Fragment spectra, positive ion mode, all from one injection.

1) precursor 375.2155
79.0549/13 (C6H7+)
81.0705/15 (C6H9+)
91.0547/17 (C7H7+)
93.0704/18 (C7H9+)
95.0496/13 (C6H7O+)
105.0704/16 (C8H9+)
107.0494/13 (C7H7O+)
107.0858/11 (C8H11+)
109.0653/15 (C7H9O+)
117.0701/13 (C9H9+)
119.0856/12 (C9H11+)
129.0699/11 (C10H9+)
131.0856/16
143.0855/12 (C11H11+)
145.1012/12
147.0804/11 (C10H11O+)
357.2070/12 (C22H29O4+)
375.2156/100 (C22H31O5+ (precursor))
Best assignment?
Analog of Bufarenogin (CC12CCC(O)CC1CCC1C2C(=O)C(O)C2(C)C(c3ccc(=O)oc3)CCC12O); mass difference -42.0106, -C2H2O. So [M+H]+ of C22H30O5. The scaffold is a hypothesis. Observed at 510 s.

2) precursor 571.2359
109.0264/1
127.0366/1
195.0628/19 (C8H12NaO4+)
209.0783/14 (C9H14NaO4+)
213.0732/12 (C8H14NaO5+)
227.0888/4 (C9H16NaO5+)
281.0994/18 (C12H18NaO6+)
295.1150/30 (C13H20NaO6+)
299.1100/12 (C12H20NaO7+)
313.1252/9 (C13H22NaO7+)
367.1360/5 (C16H24NaO8+)
381.1517/20 (C17H26NaO8+)
385.1468/5 (C16H26NaO9+)
399.1627/9 (C17H28NaO9+)
467.1885/12 (C21H32NaO10+)
471.1837/1 (C20H32NaO11+)
485.1992/8 (C21H34NaO11+)
571.2358/100 (C25H40NaO13+ (precursor))
What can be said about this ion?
C25H40NaO13+; most likely C25H40O13 as [M+Na]+. No structure assigned. Observed at 511 s.
Possible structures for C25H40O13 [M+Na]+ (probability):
COC(=O)CC(C)OC(=O)CC(C)OC(=O)CC(C)OC(=O)CC(C)OC(=O)CC(C)OC(=O)CC(C)O (in silico): 0.08
CCC(O)C(=O)OC(CC)C(=O)OC(CC)C(=O)OC(CC)C(=O)OC(CC)C(=O)OC(CC)C(=O)OC: 0.05
something else: 0.87

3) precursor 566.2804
83.0497/78 (C5H7O+)
87.0446/52 (C4H7O2+)
101.0602/25 (C5H9O2+)
105.0551/9 (C4H9O3+)
155.0703/100 (C8H11O3+)
169.0860/29 (C9H13O3+)
173.0809/26 (C8H13O4+)
187.0966/8 (C9H15O4+)
191.0914/13 (C8H15O5+)
241.1068/7 (C12H17O5+)
255.1226/6 (C13H19O5+)
259.1175/22 (C12H19O6+)
273.1331/14 (C13H21O6+)
277.1280/7 (C12H21O7+)
291.1437/5 (C13H23O7+)
345.1541/6 (C16H25O8+)
359.1699/10 (C17H27O8+)
377.1805/4 (C17H29O9+)
What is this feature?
C25H44NO13+; most likely C25H40O13 as [M+NH4]+. No structure assigned. Observed at 511 s.

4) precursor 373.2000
79.0548/14 (C6H7+)
81.0704/16 (C6H9+)
91.0548/14 (C7H7+)
93.0704/15 (C7H9+)
95.0497/12 (C6H7O+)
95.0859/11 (C7H11+)
105.0703/18 (C8H9+)
107.0495/10 (C7H7O+)
109.0652/15 (C7H9O+)
117.0701/10 (C9H9+)
119.0857/10 (C9H11+)
129.0699/10 (C10H9+)
131.0856/12
133.1013/10
147.0807/10 (C10H11O+)
161.0964/10 (C11H13O+)
355.1913/11 (C22H27O4+)
373.1996/100 (C22H29O5+ (precursor))
Annotation?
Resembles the [M+H]+ spectrum of Bufarenogin (CC12CCC(O)CC1CCC1C2C(=O)C(O)C2(C)C(c3ccc(=O)oc3)CCC12O, m/z 417.2272); the precursor differs by -C2H4O. That gives C22H28O5 ([M+H]+). The scaffold is a hypothesis. Observed at 512 s.

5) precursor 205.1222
85.0289/5 (C4H5O2+)
105.0702/3 (C8H9+)
117.0701/3 (C9H9+)
119.0858/3 (C9H11+)
131.0856/4
135.0805/5 (C9H11O+)
145.1012/11
147.0805/3 (C10H11O+)
149.0597/7 (C9H9O2+)
159.0805/5 (C11H11O+)
159.1168/11 (C12H15+)
161.0961/10 (C11H13O+)
163.0753/5 (C10H11O2+)
163.1117/13 (C11H15O+)
172.0882/3 (C12H12O+•)
177.1274/5 (C12H17O+)
187.1116/8 (C13H15O+)
205.1222/100 (C13H17O2+ (precursor))
Which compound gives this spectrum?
Composition C13H17O2+; not identified further. Observed at 513 s.

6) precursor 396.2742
79.0549/60 (C6H7+)
81.0704/49 (C6H9+)
91.0548/100 (C7H7+)
93.0704/62 (C7H9+)
95.0859/35 (C7H11+)
105.0703/66 (C8H9+)
117.0701/76 (C9H9+)
119.0858/92 (C9H11+)
129.0701/51 (C10H9+)
131.0857/70
133.1012/43
143.0854/53 (C11H11+)
145.1012/55
147.0804/67 (C10H11O+)
157.1011/37 (C12H13+)
159.1167/41 (C12H15+)
169.1013/49 (C13H13+)
171.1167/39 (C13H15+)
What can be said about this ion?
Composition C22H38NO5+; not identified further. Observed at 513 s.

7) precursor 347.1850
81.0705/30 (C6H9+)
91.0548/29 (C7H7+)
93.0703/27 (C7H9+)
105.0702/29 (C8H9+)
107.0859/24 (C8H11+)
109.0651/23 (C7H9O+)
119.0856/27 (C9H11+)
121.0650/22 (C8H9O+)
135.0806/26 (C9H11O+)
149.0598/48 (C9H9O2+)
157.1013/24 (C12H13+)
191.0702/40 (C11H11O3+)
203.1068/23 (C13H15O2+)
219.0651/24 (C12H11O4+)
273.1121/25 (C16H17O4+)
311.1637/30 (C20H23O3+)
329.1748/59 (C20H25O4+)
347.1837/100 (C20H27O5+ (precursor))
What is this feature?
Composition C20H27O5+; not identified further. Observed at 514 s.

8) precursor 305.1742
81.0705/18 (C6H9+)
91.0548/11 (C7H7+)
93.0704/12 (C7H9+)
95.0860/14 (C7H11+)
105.0703/15 (C8H9+)
107.0859/17 (C8H11+)
109.0651/12 (C7H9O+)
121.0651/13 (C8H9O+)
121.1013/11 (C9H13+)
131.0854/11
133.1012/16
135.0807/11 (C9H11O+)
143.0856/11 (C11H11+)
161.0960/12 (C11H13O+)
163.0753/13 (C10H11O2+)
269.1541/12 (C18H21O2+)
287.1635/28 (C18H23O3+)
305.1738/100 (C18H25O4+ (precursor))
Best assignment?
Composition C18H25O4+; not identified further. Observed at 515 s.

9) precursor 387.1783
79.0549/9 (C6H7+)
81.0704/10 (C6H9+)
91.0546/10 (C7H7+)
93.0704/9 (C7H9+)
95.0859/8 (C7H11+)
105.0701/11 (C8H9+)
107.0858/10 (C8H11+)
109.0650/11 (C7H9O+)
119.0856/10 (C9H11+)
131.0857/11
133.1011/8
145.1012/9
149.0964/7 (C10H13O+)
241.1233/9 (C16H17O2+)
277.1429/25 (C16H21O4+)
343.1877/18 (C19H28NaO4+)
369.1677/11 (C20H26NaO5+)
387.1776/100 (C20H28NaO6+ (precursor))
Which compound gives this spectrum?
C20H28NaO6+; most likely C20H28O6 as [M+Na]+. No structure assigned. Observed at 515 s.

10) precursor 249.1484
91.0547/25 (C7H7+)
93.0704/23 (C7H9+)
95.0497/24 (C6H7O+)
105.0702/38 (C8H9+)
119.0857/62 (C9H11+)
131.0856/29
133.1011/32
143.0854/25 (C11H11+)
145.1011/28
147.0802/29 (C10H11O+)
165.0909/35 (C10H13O2+)
171.1167/48 (C13H15+)
185.1324/24 (C14H17+)
189.1274/75 (C13H17O+)
203.1430/27 (C14H19O+)
213.1270/24 (C15H17O+)
231.1378/57 (C15H19O2+)
249.1476/100 (C15H21O3+ (precursor))
Identity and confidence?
Composition C15H21O3+; not identified further. Observed at 515 s.

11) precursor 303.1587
81.0705/21 (C6H9+)
91.0547/17 (C7H7+)
93.0704/22 (C7H9+)
95.0497/16 (C6H7O+)
95.0860/17 (C7H11+)
105.0703/21 (C8H9+)
107.0858/17 (C8H11+)
109.1014/17 (C8H13+)
119.0860/18 (C9H11+)
133.1014/23
137.0961/16 (C9H13O+)
145.1011/18
163.0749/19 (C10H11O2+)
243.1381/17 (C16H19O2+)
257.1541/17 (C17H21O2+)
285.1488/24 (C18H21O3+)
285.1853/16
303.1581/100 (C18H23O4+ (precursor))
Which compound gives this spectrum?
Composition C18H23O4+; not identified further. Observed at 516 s.

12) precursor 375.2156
79.0549/19 (C6H7+)
81.0704/20 (C6H9+)
91.0546/19 (C7H7+)
93.0703/20 (C7H9+)
95.0496/15 (C6H7O+)
95.0861/14 (C7H11+)
105.0702/18 (C8H9+)
107.0496/13 (C7H7O+)
107.0859/16 (C8H11+)
109.0651/18 (C7H9O+)
117.0700/15 (C9H9+)
119.0857/13 (C9H11+)
131.0855/14
133.1013/16
145.1012/13
157.1014/13 (C12H13+)
357.2065/14 (C22H29O4+)
375.2156/100 (C22H31O5+ (precursor))
What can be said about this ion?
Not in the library, but it fragments like Bufarenogin (CC12CCC(O)CC1CCC1C2C(=O)C(O)C2(C)C(c3ccc(=O)oc3)CCC12O) offset by -42.0106 = -C2H2O. That gives C22H30O5 ([M+H]+). The formula is firmer than the structure. Observed at 517 s.

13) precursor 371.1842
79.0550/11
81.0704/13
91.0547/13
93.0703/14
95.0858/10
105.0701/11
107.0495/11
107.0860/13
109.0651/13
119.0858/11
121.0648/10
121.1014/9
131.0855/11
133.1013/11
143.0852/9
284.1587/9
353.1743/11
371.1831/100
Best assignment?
No confident match or formula. Observed at 518 s.

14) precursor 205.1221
85.0290/4 (C4H5O2+)
105.0703/5 (C8H9+)
107.0859/4 (C8H11+)
117.0700/4 (C9H9+)
119.0857/4 (C9H11+)
121.1013/3 (C9H13+)
131.0855/7
135.0804/5 (C9H11O+)
145.1012/13
149.0596/5 (C9H9O2+)
159.0803/5 (C11H11O+)
159.1168/14 (C12H15+)
161.0960/10 (C11H13O+)
163.0755/6 (C10H11O2+)
163.1116/15 (C11H15O+)
177.1272/6 (C12H17O+)
187.1117/9 (C13H15O+)
205.1222/100 (C13H17O2+ (precursor))
What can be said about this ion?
Composition C13H17O2+; not identified further. Observed at 519 s.

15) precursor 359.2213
79.0549/57 (C6H7+)
81.0704/56 (C6H9+)
91.0547/55 (C7H7+)
93.0703/64 (C7H9+)
95.0496/37 (C6H7O+)
95.0860/44 (C7H11+)
105.0703/55 (C8H9+)
107.0858/41 (C8H11+)
109.0650/39 (C7H9O+)
117.0700/43 (C9H9+)
119.0856/44 (C9H11+)
131.0856/47
133.1013/36
135.0802/34 (C9H11O+)
143.0857/40 (C11H11+)
145.1013/53
341.2117/38 (C22H29O3+)
359.2206/100 (C22H31O4+ (precursor))
What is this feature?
C22H31O4+; most likely C22H30O4 as [M+H]+. No structure assigned. Observed at 519 s.
Possible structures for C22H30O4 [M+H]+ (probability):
Canrenoic acid, CC12CCC(=O)C=C1C=CC1C2CCC2(C)C1CCC2(O)CCC(=O)O: 0.24
13-epi-13-J4-NeuroP, CCC1C(=O)C=CC1C=CC(O)CC=CCC=CCC=CCCC(=O)O: 0.04
something else: 0.72

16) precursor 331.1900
79.0548/12 (C6H7+)
81.0705/18 (C6H9+)
91.0548/17 (C7H7+)
93.0704/18 (C7H9+)
95.0860/13 (C7H11+)
105.0703/16 (C8H9+)
107.0859/17 (C8H11+)
109.0652/13 (C7H9O+)
119.0857/15 (C9H11+)
121.1012/13 (C9H13+)
131.0857/17
135.0803/12 (C9H11O+)
145.1010/12
147.0806/13 (C10H11O+)
149.0962/22 (C10H13O+)
161.0962/15 (C11H13O+)
313.1800/26 (C20H25O3+)
331.1897/100 (C20H27O4+ (precursor))
Which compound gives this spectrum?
Composition C20H27O4+; not identified further. Observed at 522 s.

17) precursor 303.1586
79.0549/18 (C6H7+)
81.0704/19 (C6H9+)
91.0547/19 (C7H7+)
93.0703/20 (C7H9+)
95.0495/16 (C6H7O+)
95.0861/20 (C7H11+)
105.0701/21 (C8H9+)
107.0858/25 (C8H11+)
109.0650/17 (C7H9O+)
119.0857/17 (C9H11+)
133.1013/18
135.0805/17 (C9H11O+)
145.1012/17
157.1011/16 (C12H13+)
243.1376/20 (C16H19O2+)
245.1166/20 (C15H17O3+)
285.1486/25 (C18H21O3+)
303.1580/100 (C18H23O4+ (precursor))
Annotation?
Best ion formula, uncertain: C18H23O4+. Observed at 522 s.

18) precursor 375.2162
79.0548/14 (C6H7+)
81.0704/20 (C6H9+)
91.0547/20 (C7H7+)
93.0704/20 (C7H9+)
95.0859/16 (C7H11+)
105.0704/19 (C8H9+)
107.0495/15 (C7H7O+)
107.0859/14 (C8H11+)
109.0651/18 (C7H9O+)
117.0704/14 (C9H9+)
119.0858/19 (C9H11+)
129.0700/15 (C10H9+)
131.0855/15
133.0650/13 (C9H9O+)
133.1015/16
145.1013/15
157.1014/12 (C12H13+)
375.2151/100 (C22H31O5+ (precursor))
Annotation?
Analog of Bufarenogin (CC12CCC(O)CC1CCC1C2C(=O)C(O)C2(C)C(c3ccc(=O)oc3)CCC12O); mass difference -42.0106, -C2H2O. Formula C22H30O5, [M+H]+. The scaffold is a hypothesis. Observed at 522 s.

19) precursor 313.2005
81.0704/8 (C6H9+)
95.0860/4 (C7H11+)
109.0651/4
111.0443/14 (C6H7O2+)
121.1013/4
125.0598/4 (C7H9O2+)
135.1169/5 (C10H15+)
137.0597/100 (C8H9O2+)
147.1167/7 (C11H15+)
149.0961/4 (C10H13O+)
161.0960/7 (C11H13O+)
175.1117/6
203.1794/10 (C15H23+)
213.1637/4 (C16H21+)
231.1742/16 (C16H23O+)
249.1848/15 (C16H25O2+)
277.1797/57 (C17H25O3+)
295.1903/34 (C17H27O4+)
Which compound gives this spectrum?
Composition C17H29O5+; not identified further. Observed at 525 s.

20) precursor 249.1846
81.0705/22 (C6H9+)
95.0860/11 (C7H11+)
105.0702/9 (C8H9+)
107.0859/9 (C8H11+)
109.0651/10 (C7H9O+)
111.0444/16 (C6H7O2+)
119.0858/13 (C9H11+)
121.1014/12 (C9H13+)
133.1013/12
137.0598/100 (C8H9O2+)
147.1168/14 (C11H15+)
161.0960/15 (C11H13O+)
175.1119/15 (C12H15O+)
189.1274/12 (C13H17O+)
203.1794/17 (C15H23+)
231.1384/11
231.1741/17 (C16H23O+)
249.1851/20 (C16H25O2+ (precursor))
Which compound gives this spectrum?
Composition C16H25O2+; not identified further. Observed at 525 s.

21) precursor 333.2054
79.0549/36 (C6H7+)
81.0705/44 (C6H9+)
91.0547/38 (C7H7+)
93.0704/43 (C7H9+)
95.0497/34 (C6H7O+)
95.0861/34 (C7H11+)
105.0703/46 (C8H9+)
107.0859/34 (C8H11+)
109.0652/32 (C7H9O+)
109.1017/36 (C8H13+)
119.0857/36 (C9H11+)
121.1014/31 (C9H13+)
131.0858/37
133.1012/30
149.0961/34 (C10H13O+)
159.0804/40 (C11H11O+)
315.1960/56 (C20H27O3+)
333.2054/100 (C20H29O4+ (precursor))
Which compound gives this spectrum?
Composition C20H29O4+; not identified further. Observed at 527 s.

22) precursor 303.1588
81.0705/18 (C6H9+)
91.0547/17 (C7H7+)
93.0704/20 (C7H9+)
95.0494/15 (C6H7O+)
95.0860/20 (C7H11+)
105.0703/25 (C8H9+)
107.0858/20 (C8H11+)
109.0652/16 (C7H9O+)
119.0858/20 (C9H11+)
131.0855/19
133.1013/21
135.0804/16 (C9H11O+)
145.1011/17
159.1169/15 (C12H15+)
257.1531/17 (C17H21O2+)
285.1489/78 (C18H21O3+)
285.1848/20
303.1583/100 (C18H23O4+ (precursor))
What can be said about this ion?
Composition C18H23O4+; not identified further. Observed at 529 s.

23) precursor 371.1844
79.0549/13 (C6H7+)
81.0705/21 (C6H9+)
91.0547/12 (C7H7+)
93.0703/17 (C7H9+)
95.0497/15 (C6H7O+)
95.0860/15 (C7H11+)
105.0702/17 (C8H9+)
107.0859/15 (C8H11+)
109.0651/19 (C7H9O+)
109.1017/12 (C8H13+)
119.0856/14 (C9H11+)
129.0698/10 (C10H9+)
131.0858/13
133.1015/13
135.0803/11 (C9H11O+)
145.1012/12
157.1011/11 (C12H13+)
371.1835/100 (C22H27O5+ (precursor))
Annotation?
Level 4: C22H27O5+. Observed at 529 s.

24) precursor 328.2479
81.0704/5
84.0449/2
93.0704/2
95.0860/5
98.0605/3
98.0968/3
99.0808/4
107.0859/2 (C8H11+)
123.0806/5 (C8H11O+)
135.1168/2 (C10H15+)
140.1069/31 (C8H14NO+)
141.0910/4
158.1175/100 (C8H16NO2+)
176.1281/43 (C8H18NO3+)
191.1065/2
237.1120/8
310.2374/13 (C18H32NO3+)
328.2481/33 (C18H34NO4+ (precursor))
What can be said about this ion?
Level 3: C18H33NO4 | [M+H]+ | CC(C)CC1NC(=O)CCCCCCCC(C)OC(=O)CC1O or isomer. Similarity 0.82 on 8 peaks. Observed at 530 s.

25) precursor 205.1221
85.0288/3
91.0548/2
95.0496/4
107.0495/19 (C7H7O+)
117.0701/2
119.0855/2
121.0650/28 (C8H9O+)
121.1013/3
122.0728/100 (C8H10O+•)
131.0856/3
145.1012/7
147.0804/2
149.0597/5 (C9H9O2+)
159.1166/4 (C12H15+)
161.0959/2
163.1116/5 (C11H15O+)
187.1119/4
205.1222/33 (C13H17O2+ (precursor))
Annotation?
Composition C13H17O2+; not identified further. Observed at 530 s.

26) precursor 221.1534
90.9772/9
105.0703/17 (C8H9+)
109.0652/8 (C7H9O+)
119.0858/18 (C9H11+)
121.1014/58 (C9H13+)
123.0806/39 (C8H11O+)
133.1014/12
145.1012/10
147.0805/9 (C10H11O+)
147.1169/100 (C11H15+)
161.0960/19 (C11H13O+)
161.1325/15 (C12H17+)
163.1117/63 (C11H15O+)
165.0910/40 (C10H13O2+)
175.1116/11 (C12H15O+)
189.1274/77 (C13H17O+)
203.1067/11
221.1532/90 (C14H21O2+ (precursor))
Which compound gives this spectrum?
Composition C14H21O2+; not identified further. Observed at 532 s.

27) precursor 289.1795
81.0705/8 (C6H9+)
91.0549/8 (C7H7+)
93.0704/10 (C7H9+)
105.0703/10 (C8H9+)
107.0855/9 (C8H11+)
109.0653/12 (C7H9O+)
119.0858/9 (C9H11+)
121.1014/14 (C9H13+)
145.1010/9
149.0597/81 (C9H9O2+)
149.0960/16 (C10H13O+)
151.0752/15 (C9H11O2+)
177.0909/12 (C11H13O2+)
189.1274/12 (C13H17O+)
191.1067/22 (C12H15O2+)
229.1585/9 (C16H21O+)
271.1691/57 (C18H23O2+)
289.1794/100 (C18H25O3+ (precursor))
What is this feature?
Composition C18H25O3+; not identified further. Observed at 533 s.

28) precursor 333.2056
79.0548/48 (C6H7+)
81.0705/52 (C6H9+)
91.0547/37 (C7H7+)
93.0704/38 (C7H9+)
95.0497/40 (C6H7O+)
95.0860/42 (C7H11+)
105.0702/64 (C8H9+)
107.0859/49 (C8H11+)
109.1014/39 (C8H13+)
117.0701/37 (C9H9+)
119.0858/40 (C9H11+)
131.0857/48
133.1012/33
135.0806/34 (C9H11O+)
145.1014/35
151.0753/43 (C9H11O2+)
315.1954/40 (C20H27O3+)
333.2052/100 (C20H29O4+ (precursor))
Annotation?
Composition C20H29O4+; not identified further. Observed at 533 s.

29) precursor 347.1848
79.0548/34 (C6H7+)
81.0705/42 (C6H9+)
91.0546/28 (C7H7+)
93.0704/40 (C7H9+)
95.0861/30 (C7H11+)
105.0702/31 (C8H9+)
107.0858/28 (C8H11+)
109.0650/26 (C7H9O+)
119.0858/37 (C9H11+)
121.1013/26 (C9H13+)
131.0859/28
133.1012/26
135.0804/28 (C9H11O+)
145.1011/26
157.1012/30 (C12H13+)
283.1691/27 (C19H23O2+)
329.1746/32
347.1828/100 (C20H27O5+ (precursor))
What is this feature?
Level 3: related to the [M+H]+ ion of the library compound, CC1C2=CC(=O)OC2(O)CC2C1C(O)CC1C(C)(CO)CCCC21C, with -H4 (-4.0313 Da). Formula C20H26O5, [M+H]+. The link is tentative. Observed at 534 s.

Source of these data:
Source given for the study: environmental samples
MS platform: Q Exactive
Sample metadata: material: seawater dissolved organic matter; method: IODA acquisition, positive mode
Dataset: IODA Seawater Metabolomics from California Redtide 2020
